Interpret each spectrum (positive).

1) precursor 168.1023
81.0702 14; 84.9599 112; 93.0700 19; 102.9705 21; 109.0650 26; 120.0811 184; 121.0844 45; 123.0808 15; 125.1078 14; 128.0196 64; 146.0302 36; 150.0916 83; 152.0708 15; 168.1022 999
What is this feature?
Composition C9H14NO2+; not identified further. RT 39 s.
Peak assignments: 81.0702: C6H9+ (C3H5NO2 lost) | 93.0700: C7H9+ (C2H5NO2 lost) | 109.0650: C7H9O+ (C2H5NO lost) | 120.0811: C8H10N+ (CH4O2 lost) | 123.0808: C8H11O+ (CH3NO lost) | 150.0916: C9H12NO+ (H2O lost) | 152.0708: C8H10NO2+ (CH4 lost) | 168.1022: C9H14NO2+ precursor
Ranked candidates for C9H13NO2 [M+H]+: (4-methoxy-3,5-dimethyl-2-pyridinyl)methanol, COc1c(C)cnc(CO)c1C 0.13 | something else 0.87

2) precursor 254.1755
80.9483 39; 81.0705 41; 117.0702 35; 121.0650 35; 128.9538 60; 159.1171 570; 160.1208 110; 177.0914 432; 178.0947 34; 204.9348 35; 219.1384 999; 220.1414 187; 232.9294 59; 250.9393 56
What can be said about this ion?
Ion C14H24NO3+, likely [M+NH4]+ of C14H20O3; structure open. Class: Prenol lipids. RT 243 s.
Peak assignments: 81.0705: C6H9+ | 159.1171: C12H15+ (C2H9NO3 lost) | 177.0914: C11H13O2+ (C3H11NO lost) | 219.1384: C14H19O2+ (H2O + NH3 lost)

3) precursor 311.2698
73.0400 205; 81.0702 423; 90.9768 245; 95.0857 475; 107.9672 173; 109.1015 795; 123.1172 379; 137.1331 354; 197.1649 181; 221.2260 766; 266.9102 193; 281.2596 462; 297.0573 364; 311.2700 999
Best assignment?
Composition C18H35N2O2+; not identified further. RT 291 s.
Peak assignments: 73.0400: C2H5N2O+ | 81.0702: C6H9+ | 95.0857: C7H11+ | 109.1015: C8H13+ | 123.1172: C9H15+ | 137.1331: C10H17+ | 197.1649: C11H21N2O+ | 221.2260: C16H29+ (C2H6N2O2 lost) | 281.2596: C17H33N2O+ (CH2O lost) | 311.2700: C18H35N2O2+ precursor

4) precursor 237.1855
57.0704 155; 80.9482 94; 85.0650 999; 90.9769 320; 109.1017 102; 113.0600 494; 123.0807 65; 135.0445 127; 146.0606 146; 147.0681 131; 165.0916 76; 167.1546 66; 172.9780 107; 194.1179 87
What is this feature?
Composition C15H25O2+; not identified further. RT 322 s.
Peak assignments: 57.0704: C4H9+ | 85.0650: C5H9O+ | 109.1017: C8H13+ | 113.0600: C6H9O2+ | 123.0807: C8H11O+ | 165.0916: C10H13O2+ (C5H12 lost)

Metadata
Source: Homo sapiens
Mass spectrometer: Q Exactive
Material: serum
Data set: U19 T1000 Serum Untargeted Metabolomics
Keywords: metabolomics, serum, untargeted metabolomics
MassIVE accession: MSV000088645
